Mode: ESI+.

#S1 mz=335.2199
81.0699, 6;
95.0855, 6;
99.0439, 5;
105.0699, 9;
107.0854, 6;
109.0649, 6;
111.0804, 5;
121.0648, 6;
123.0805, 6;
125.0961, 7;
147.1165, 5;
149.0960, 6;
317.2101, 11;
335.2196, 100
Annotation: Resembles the [M+H-2H2O]+ spectrum of FA 18:2;O3 (m/z 293.2111); the precursor differs by +C2H2O. 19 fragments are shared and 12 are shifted. Ion formula C20H31O4+. The formula is firmer than the structure. tR 296 s.
Annotated peaks: 81.0699: C6H9+; 95.0855: C7H11+; 105.0699: C8H9+; 107.0854: C8H11+; 109.0649: C7H9O+; 111.0804: C7H11O+; 121.0648: C8H9O+; 147.1165: C11H15+; 149.0960: C10H13O+; 317.2101: C20H29O3+ (H2O lost); 335.2196: C20H31O4+ (precursor)

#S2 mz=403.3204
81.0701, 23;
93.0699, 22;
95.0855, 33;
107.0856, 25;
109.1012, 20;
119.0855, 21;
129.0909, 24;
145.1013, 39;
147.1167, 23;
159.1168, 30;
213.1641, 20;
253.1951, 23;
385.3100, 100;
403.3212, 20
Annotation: Composition C26H43O3+; not identified further. Likely class: Steroids and steroid derivatives. (p = 1.00). tR 289 s.
Annotated peaks: 81.0701: C6H9+; 93.0699: C7H9+; 95.0855: C7H11+; 107.0856: C8H11+; 109.1012: C8H13+; 119.0855: C9H11+; 129.0909: C7H13O2+; 145.1013: C11H13+; 147.1167: C11H15+; 159.1168: C12H15+; 213.1641: C16H21+; 385.3100: C26H41O2+ (H2O lost); 403.3212: C26H43O3+ (precursor)

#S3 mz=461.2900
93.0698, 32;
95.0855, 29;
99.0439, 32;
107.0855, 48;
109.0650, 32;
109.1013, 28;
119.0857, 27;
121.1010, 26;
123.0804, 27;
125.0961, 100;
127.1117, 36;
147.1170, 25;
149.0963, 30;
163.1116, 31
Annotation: Composition C27H41O6+; not identified further. (p = 0.93). tR 297 s.
Annotated peaks: 93.0698: C7H9+; 95.0855: C7H11+; 99.0439: C5H7O2+; 107.0855: C8H11+; 109.0650: C7H9O+; 109.1013: C8H13+; 119.0857: C9H11+; 127.1117: C8H15O+; 147.1170: C11H15+; 149.0963: C10H13O+; 163.1116: C11H15O+

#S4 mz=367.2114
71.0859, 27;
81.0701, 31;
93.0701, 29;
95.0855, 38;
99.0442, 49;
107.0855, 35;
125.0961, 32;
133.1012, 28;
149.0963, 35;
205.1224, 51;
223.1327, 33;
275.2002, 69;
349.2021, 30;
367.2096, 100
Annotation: Composition C20H31O6+; not identified further. This ion alone may not settle the call. (p = 0.97). tR 273 s.
Annotated peaks: 71.0859: C5H11+; 81.0701: C6H9+; 93.0701: C7H9+; 95.0855: C7H11+; 99.0442: C5H7O2+; 107.0855: C8H11+; 149.0963: C10H13O+; 205.1224: C13H17O2+; 223.1327: C13H19O3+; 275.2002: C18H27O2+ (C2H4O4 lost); 349.2021: C20H29O5+ (H2O lost); 367.2096: C20H31O6+ (precursor)

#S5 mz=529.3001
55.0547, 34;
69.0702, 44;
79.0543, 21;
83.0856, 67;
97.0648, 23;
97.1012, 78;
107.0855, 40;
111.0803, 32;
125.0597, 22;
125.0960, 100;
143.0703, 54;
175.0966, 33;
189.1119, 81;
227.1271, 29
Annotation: Best ion formula, uncertain: C27H45O10+. This ion alone may not settle the call. (p = 0.83). tR 305 s.
Annotated peaks: 55.0547: C4H7+; 69.0702: C5H9+; 79.0543: C6H7+; 83.0856: C6H11+; 97.0648: C6H9O+; 97.1012: C7H13+; 107.0855: C8H11+; 111.0803: C7H11O+; 125.0597: C7H9O2+; 143.0703: C7H11O3+; 175.0966: C8H15O4+; 189.1119: C9H17O4+; 227.1271: C12H19O4+

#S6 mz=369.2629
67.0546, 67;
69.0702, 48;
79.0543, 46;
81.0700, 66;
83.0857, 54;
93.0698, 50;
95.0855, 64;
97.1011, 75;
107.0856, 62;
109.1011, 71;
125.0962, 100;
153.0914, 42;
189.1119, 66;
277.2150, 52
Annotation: Composition C21H37O5+; not identified further. (p = 0.98). tR 314 s.
Annotated peaks: 67.0546: C5H7+; 69.0702: C5H9+; 79.0543: C6H7+; 81.0700: C6H9+; 83.0857: C6H11+; 93.0698: C7H9+; 95.0855: C7H11+; 97.1011: C7H13+; 107.0856: C8H11+; 109.1011: C8H13+; 153.0914: C9H13O2+; 189.1119: C9H17O4+

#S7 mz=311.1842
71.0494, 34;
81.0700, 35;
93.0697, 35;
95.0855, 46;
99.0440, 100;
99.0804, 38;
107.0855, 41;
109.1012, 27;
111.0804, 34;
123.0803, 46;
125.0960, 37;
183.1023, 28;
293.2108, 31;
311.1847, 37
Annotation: Composition C17H27O5+; not identified further. (p = 0.94). tR 296 s.
Annotated peaks: 71.0494: C4H7O+; 81.0700: C6H9+; 93.0697: C7H9+; 95.0855: C7H11+; 99.0440: C5H7O2+; 99.0804: C6H11O+; 107.0855: C8H11+; 109.1012: C8H13+; 111.0804: C7H11O+; 183.1023: C10H15O3+; 311.1847: C17H27O5+ (precursor)

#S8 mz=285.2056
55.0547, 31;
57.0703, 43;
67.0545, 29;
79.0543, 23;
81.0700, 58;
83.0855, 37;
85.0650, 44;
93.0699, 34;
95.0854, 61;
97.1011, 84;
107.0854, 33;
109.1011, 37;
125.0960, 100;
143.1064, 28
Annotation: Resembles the [M+H]+ spectrum of FA 18:1;O2 (m/z 315.2530); the precursor differs by -C2H6. (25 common, 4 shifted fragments) Likely C16H28O4, observed as [M+H]+. The link is tentative. tR 289 s.
Annotated peaks: 55.0547: C4H7+; 57.0703: C4H9+; 67.0545: C5H7+; 79.0543: C6H7+; 81.0700: C6H9+; 83.0855: C6H11+; 85.0650: C5H9O+; 93.0699: C7H9+; 95.0854: C7H11+; 97.1011: C7H13+; 107.0854: C8H11+; 109.1011: C8H13+

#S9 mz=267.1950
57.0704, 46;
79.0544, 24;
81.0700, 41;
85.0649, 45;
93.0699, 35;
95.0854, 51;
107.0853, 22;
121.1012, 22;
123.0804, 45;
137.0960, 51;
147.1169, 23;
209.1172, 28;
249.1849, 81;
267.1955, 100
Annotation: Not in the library, but it fragments like FA 18:3;O offset by -28.0313 = -C2H4. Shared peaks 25, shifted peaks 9. Formula C16H26O3, [M+H]+. The formula is firmer than the structure. tR 313 s.
Annotated peaks: 57.0704: C4H9+; 79.0544: C6H7+; 81.0700: C6H9+; 85.0649: C5H9O+; 93.0699: C7H9+; 95.0854: C7H11+; 107.0853: C8H11+; 137.0960: C9H13O+; 147.1169: C11H15+; 249.1849: C16H25O2+ (H2O lost); 267.1955: C16H27O3+ (precursor)

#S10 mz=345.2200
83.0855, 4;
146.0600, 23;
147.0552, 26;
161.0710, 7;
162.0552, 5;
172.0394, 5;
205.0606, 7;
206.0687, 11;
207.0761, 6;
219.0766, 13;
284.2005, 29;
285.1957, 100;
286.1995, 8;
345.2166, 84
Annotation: Unknown. tR 303 s.

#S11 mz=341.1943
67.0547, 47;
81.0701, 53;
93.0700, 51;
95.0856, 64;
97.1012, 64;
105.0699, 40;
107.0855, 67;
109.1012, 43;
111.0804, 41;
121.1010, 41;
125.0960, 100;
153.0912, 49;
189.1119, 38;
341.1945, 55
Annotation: Composition C18H29O6+; not identified further. (p = 0.94). tR 280 s.
Annotated peaks: 67.0547: C5H7+; 81.0701: C6H9+; 93.0700: C7H9+; 95.0856: C7H11+; 97.1012: C7H13+; 105.0699: C8H9+; 107.0855: C8H11+; 109.1012: C8H13+; 111.0804: C7H11O+; 153.0912: C9H13O2+; 189.1119: C9H17O4+; 341.1945: C18H29O6+ (precursor)

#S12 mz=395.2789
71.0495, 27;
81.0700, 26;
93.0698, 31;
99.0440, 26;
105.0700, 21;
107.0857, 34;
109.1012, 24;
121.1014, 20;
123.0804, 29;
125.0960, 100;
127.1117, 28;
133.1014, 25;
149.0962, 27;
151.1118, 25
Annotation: Composition C23H39O5+; not identified further. (p = 0.98). tR 286 s.
Annotated peaks: 71.0495: C4H7O+; 81.0700: C6H9+; 93.0698: C7H9+; 99.0440: C5H7O2+; 105.0700: C8H9+; 107.0857: C8H11+; 109.1012: C8H13+; 127.1117: C8H15O+; 149.0962: C10H13O+; 151.1118: C10H15O+

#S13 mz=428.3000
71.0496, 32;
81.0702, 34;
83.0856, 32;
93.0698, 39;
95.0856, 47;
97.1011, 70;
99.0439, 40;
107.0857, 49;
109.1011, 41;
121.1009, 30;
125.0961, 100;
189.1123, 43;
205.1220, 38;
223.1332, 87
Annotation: Best ion formula, uncertain: C23H42NO6+. (p = 0.88). tR 308 s.
Annotated peaks: 71.0496: C4H7O+; 81.0702: C6H9+; 83.0856: C6H11+; 93.0698: C7H9+; 95.0856: C7H11+; 97.1011: C7H13+; 99.0439: C5H7O2+; 107.0857: C8H11+; 109.1011: C8H13+; 189.1123: C9H17O4+; 205.1220: C13H17O2+; 223.1332: C13H19O3+

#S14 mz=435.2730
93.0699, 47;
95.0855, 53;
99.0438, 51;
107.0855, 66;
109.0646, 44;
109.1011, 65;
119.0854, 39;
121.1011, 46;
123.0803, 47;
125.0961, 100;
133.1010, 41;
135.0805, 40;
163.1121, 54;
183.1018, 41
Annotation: No confident match or formula. tR 305 s.

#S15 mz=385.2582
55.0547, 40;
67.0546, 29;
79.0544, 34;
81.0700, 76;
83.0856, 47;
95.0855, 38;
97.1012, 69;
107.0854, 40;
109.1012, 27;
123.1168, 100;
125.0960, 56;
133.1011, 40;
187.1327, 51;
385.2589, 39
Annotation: Best ion formula, uncertain: C21H37O6+. (p = 0.81). tR 291 s.
Annotated peaks: 55.0547: C4H7+; 67.0546: C5H7+; 79.0544: C6H7+; 81.0700: C6H9+; 83.0856: C6H11+; 95.0855: C7H11+; 97.1012: C7H13+; 107.0854: C8H11+; 109.1012: C8H13+; 123.1168: C9H15+; 187.1327: C10H19O3+; 385.2589: C21H37O6+ (precursor)

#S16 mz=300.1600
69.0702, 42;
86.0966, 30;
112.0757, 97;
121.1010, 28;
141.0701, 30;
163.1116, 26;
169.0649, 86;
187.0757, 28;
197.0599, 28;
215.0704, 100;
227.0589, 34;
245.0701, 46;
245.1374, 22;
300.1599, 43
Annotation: Likely formula C18H21NO3 ([M+H]+, ion C18H22NO3+). (p = 0.92). tR 272 s.
Candidates for C18H21NO3 [M+H]+, with the chance of each: O=C(C=CC=CC=Cc1ccc(O)c(O)c1)N1CCCCC1, p=0.45; O=C(CC=CC=Cc1ccc2c(c1)OCO2)N1CCCCC1, p=0.09; other, p=0.46
Annotated peaks: 69.0702: C5H9+; 86.0966: C5H12N+; 112.0757: C6H10NO+; 141.0701: C11H9+; 163.1116: C11H15O+; 169.0649: C12H9O+; 187.0757: C12H11O2+; 197.0599: C13H9O2+; 215.0704: C13H11O3+ (C5H11N lost); 300.1599: C18H22NO3+ (precursor)

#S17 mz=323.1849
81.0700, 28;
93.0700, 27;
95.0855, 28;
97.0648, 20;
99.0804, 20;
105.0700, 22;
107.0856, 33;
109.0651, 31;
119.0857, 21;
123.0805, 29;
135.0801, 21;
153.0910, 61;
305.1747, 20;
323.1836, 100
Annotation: Best ion formula, uncertain: C18H27O5+. (p = 0.59). tR 279 s.
Annotated peaks: 81.0700: C6H9+; 93.0700: C7H9+; 95.0855: C7H11+; 97.0648: C6H9O+; 99.0804: C6H11O+; 105.0700: C8H9+; 107.0856: C8H11+; 109.0651: C7H9O+; 119.0857: C9H11+; 153.0910: C9H13O2+; 305.1747: C18H25O4+ (H2O lost); 323.1836: C18H27O5+ (precursor)

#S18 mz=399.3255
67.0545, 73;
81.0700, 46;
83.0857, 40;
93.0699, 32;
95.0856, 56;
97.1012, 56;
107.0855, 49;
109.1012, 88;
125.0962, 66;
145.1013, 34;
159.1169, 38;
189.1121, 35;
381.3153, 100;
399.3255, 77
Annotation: Composition C27H43O2+; not identified further. Likely class: Steroids and steroid derivatives. (p = 1.00). tR 303 s.
Annotated peaks: 67.0545: C5H7+; 81.0700: C6H9+; 83.0857: C6H11+; 93.0699: C7H9+; 95.0856: C7H11+; 97.1012: C7H13+; 107.0855: C8H11+; 109.1012: C8H13+; 145.1013: C11H13+; 159.1169: C12H15+; 381.3153: C27H41O+ (H2O lost); 399.3255: C27H43O2+ (precursor)

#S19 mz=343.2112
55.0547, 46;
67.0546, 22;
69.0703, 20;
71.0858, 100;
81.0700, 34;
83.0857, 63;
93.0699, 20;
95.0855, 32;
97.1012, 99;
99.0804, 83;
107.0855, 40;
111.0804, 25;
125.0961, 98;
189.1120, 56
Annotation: Composition C18H31O6+; not identified further. This ion alone may not settle the call. (p = 0.92). tR 311 s.
Annotated peaks: 55.0547: C4H7+; 67.0546: C5H7+; 69.0703: C5H9+; 71.0858: C5H11+; 81.0700: C6H9+; 83.0857: C6H11+; 93.0699: C7H9+; 95.0855: C7H11+; 97.1012: C7H13+; 99.0804: C6H11O+; 107.0855: C8H11+; 111.0804: C7H11O+; 189.1120: C9H17O4+

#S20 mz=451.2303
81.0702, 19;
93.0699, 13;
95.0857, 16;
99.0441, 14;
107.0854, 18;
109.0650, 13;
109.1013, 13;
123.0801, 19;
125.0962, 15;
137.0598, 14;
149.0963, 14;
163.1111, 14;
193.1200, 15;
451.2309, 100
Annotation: Composition C22H36NaO8+; not identified further. This ion alone may not settle the call. (p = 0.95). tR 286 s.
Annotated peaks: 81.0702: C6H9+; 93.0699: C7H9+; 95.0857: C7H11+; 99.0441: C5H7O2+; 107.0854: C8H11+; 109.0650: C7H9O+; 109.1013: C8H13+; 137.0598: C8H9O2+; 149.0963: C10H13O+; 163.1111: C11H15O+; 193.1200: C10H18NaO2+; 451.2309: C22H36NaO8+ (precursor)

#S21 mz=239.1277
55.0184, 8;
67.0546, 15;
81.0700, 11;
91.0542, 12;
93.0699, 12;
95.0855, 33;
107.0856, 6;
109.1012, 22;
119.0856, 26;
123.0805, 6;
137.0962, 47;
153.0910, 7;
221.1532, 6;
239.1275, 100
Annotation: Composition C13H19O4+; not identified further. (p = 0.96). tR 286 s.
Annotated peaks: 55.0184: C3H3O+; 67.0546: C5H7+; 81.0700: C6H9+; 91.0542: C7H7+; 93.0699: C7H9+; 95.0855: C7H11+; 107.0856: C8H11+; 109.1012: C8H13+; 119.0856: C9H11+; 137.0962: C9H13O+; 153.0910: C9H13O2+ (C4H6O2 lost); 239.1275: C13H19O4+ (precursor)

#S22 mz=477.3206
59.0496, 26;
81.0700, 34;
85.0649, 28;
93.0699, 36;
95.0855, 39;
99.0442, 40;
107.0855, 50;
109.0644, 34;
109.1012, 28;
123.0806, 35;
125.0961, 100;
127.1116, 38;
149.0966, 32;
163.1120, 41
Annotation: Composition C28H45O6+; not identified further. (p = 0.95). tR 293 s.
Annotated peaks: 59.0496: C3H7O+; 81.0700: C6H9+; 85.0649: C5H9O+; 93.0699: C7H9+; 95.0855: C7H11+; 99.0442: C5H7O2+; 107.0855: C8H11+; 109.0644: C7H9O+; 109.1012: C8H13+; 127.1116: C8H15O+; 149.0966: C10H13O+; 163.1120: C11H15O+

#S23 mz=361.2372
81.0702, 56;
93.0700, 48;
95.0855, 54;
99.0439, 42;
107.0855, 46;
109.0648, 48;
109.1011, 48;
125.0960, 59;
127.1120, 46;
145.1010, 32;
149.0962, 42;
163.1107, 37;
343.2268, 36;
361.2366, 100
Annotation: Composition C22H33O4+; not identified further. (p = 0.97). tR 313 s.
Annotated peaks: 81.0702: C6H9+; 93.0700: C7H9+; 95.0855: C7H11+; 99.0439: C5H7O2+; 107.0855: C8H11+; 109.0648: C7H9O+; 109.1011: C8H13+; 127.1120: C8H15O+; 145.1010: C11H13+; 149.0962: C10H13O+; 343.2268: C22H31O3+ (H2O lost); 361.2366: C22H33O4+ (precursor)

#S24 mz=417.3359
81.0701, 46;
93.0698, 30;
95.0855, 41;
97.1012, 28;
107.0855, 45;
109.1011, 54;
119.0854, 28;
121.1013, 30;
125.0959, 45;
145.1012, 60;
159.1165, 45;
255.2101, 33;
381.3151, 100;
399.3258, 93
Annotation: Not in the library, but it fragments like a known compound (CC(C)CCCC(C)C1CCC2C3CC4OC45CC(O)CCC5(C)C3CCC12C) offset by +13.9793 = +O -H2. (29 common, 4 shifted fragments) So [M+H]+ of C27H44O3. Most simply CH2 oxidized to a carbonyl, position undetermined. Treat the relationship as a lead only. tR 302 s.
Annotated peaks: 81.0701: C6H9+; 93.0698: C7H9+; 95.0855: C7H11+; 97.1012: C7H13+; 107.0855: C8H11+; 109.1011: C8H13+; 119.0854: C9H11+; 145.1012: C11H13+; 159.1165: C12H15+; 255.2101: C19H27+; 381.3151: C27H41O+ (2 H2O lost); 399.3258: C27H43O2+ (H2O lost)

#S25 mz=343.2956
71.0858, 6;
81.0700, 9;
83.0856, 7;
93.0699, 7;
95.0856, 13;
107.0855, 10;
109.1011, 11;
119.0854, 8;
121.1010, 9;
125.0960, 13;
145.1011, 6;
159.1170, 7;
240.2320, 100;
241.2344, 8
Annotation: Composition C19H39N2O3+; not identified further. (p = 1.00). tR 294 s.
Annotated peaks: 71.0858: C5H11+; 81.0700: C6H9+; 83.0856: C6H11+; 93.0699: C7H9+; 95.0856: C7H11+; 107.0855: C8H11+; 109.1011: C8H13+; 119.0854: C9H11+; 145.1011: C11H13+; 159.1170: C12H15+; 240.2320: C15H30NO+

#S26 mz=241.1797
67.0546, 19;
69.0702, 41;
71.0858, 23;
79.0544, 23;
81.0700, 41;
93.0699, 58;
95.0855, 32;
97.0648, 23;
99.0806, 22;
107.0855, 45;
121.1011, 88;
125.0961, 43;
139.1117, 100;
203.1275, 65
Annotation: Composition C14H25O3+; not identified further. (p = 0.93). tR 287 s.
Annotated peaks: 67.0546: C5H7+; 69.0702: C5H9+; 71.0858: C5H11+; 79.0544: C6H7+; 81.0700: C6H9+; 93.0699: C7H9+; 95.0855: C7H11+; 97.0648: C6H9O+; 99.0806: C6H11O+; 107.0855: C8H11+; 139.1117: C9H15O+

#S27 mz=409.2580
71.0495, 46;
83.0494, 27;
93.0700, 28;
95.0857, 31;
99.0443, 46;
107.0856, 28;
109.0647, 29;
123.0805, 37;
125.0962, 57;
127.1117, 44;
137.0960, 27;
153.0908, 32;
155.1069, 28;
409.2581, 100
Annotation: Composition C23H37O6+; not identified further. This ion alone may not settle the call. (p = 0.95). tR 279 s.
Annotated peaks: 71.0495: C4H7O+; 83.0494: C5H7O+; 93.0700: C7H9+; 95.0857: C7H11+; 99.0443: C5H7O2+; 107.0856: C8H11+; 109.0647: C7H9O+; 127.1117: C8H15O+; 137.0960: C9H13O+; 153.0908: C9H13O2+; 155.1069: C9H15O2+; 409.2581: C23H37O6+ (precursor)

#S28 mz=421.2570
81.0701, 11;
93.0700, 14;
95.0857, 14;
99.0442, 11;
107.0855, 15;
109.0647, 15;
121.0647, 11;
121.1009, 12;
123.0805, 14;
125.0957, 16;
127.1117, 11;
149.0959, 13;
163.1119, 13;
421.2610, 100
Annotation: Precursor ion composition C24H37O6+; no structure assigned. tR 309 s.
Annotated peaks: 81.0701: C6H9+; 93.0700: C7H9+; 95.0857: C7H11+; 99.0442: C5H7O2+; 107.0855: C8H11+; 109.0647: C7H9O+; 121.0647: C8H9O+; 127.1117: C8H15O+; 149.0959: C10H13O+; 163.1119: C11H15O+; 421.2610: C24H37O6+ (precursor)

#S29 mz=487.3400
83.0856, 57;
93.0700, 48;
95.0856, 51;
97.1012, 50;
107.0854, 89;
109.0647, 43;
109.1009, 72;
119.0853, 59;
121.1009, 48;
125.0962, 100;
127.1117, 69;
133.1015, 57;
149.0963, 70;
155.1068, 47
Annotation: Composition C30H47O5+; not identified further. (p = 0.99). tR 314 s.
Annotated peaks: 83.0856: C6H11+; 93.0700: C7H9+; 95.0856: C7H11+; 97.1012: C7H13+; 107.0854: C8H11+; 109.0647: C7H9O+; 109.1009: C8H13+; 119.0853: C9H11+; 127.1117: C8H15O+; 149.0963: C10H13O+; 155.1068: C9H15O2+

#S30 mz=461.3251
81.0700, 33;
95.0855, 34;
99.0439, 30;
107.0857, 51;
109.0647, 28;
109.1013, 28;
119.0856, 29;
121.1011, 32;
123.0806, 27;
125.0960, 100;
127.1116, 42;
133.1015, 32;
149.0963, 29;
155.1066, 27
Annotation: Composition C28H45O5+; not identified further. (p = 0.93). tR 300 s.
Annotated peaks: 81.0700: C6H9+; 95.0855: C7H11+; 99.0439: C5H7O2+; 107.0857: C8H11+; 109.0647: C7H9O+; 109.1013: C8H13+; 119.0856: C9H11+; 127.1116: C8H15O+; 149.0963: C10H13O+; 155.1066: C9H15O2+

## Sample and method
Species: Homo sapiens
Acquired on: Q Exactive
Study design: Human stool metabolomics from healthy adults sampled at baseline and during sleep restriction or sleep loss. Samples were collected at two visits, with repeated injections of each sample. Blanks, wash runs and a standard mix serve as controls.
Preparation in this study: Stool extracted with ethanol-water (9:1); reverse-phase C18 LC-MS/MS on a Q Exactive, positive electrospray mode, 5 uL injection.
Run details: method: C18 reverse phase, positive mode, Q Exactive; time: visit 2; material: stool; treatment: sleep restriction/sleep loss; extract: ethanol-water (9:1)
Study: ONR Primary - Stool
Repository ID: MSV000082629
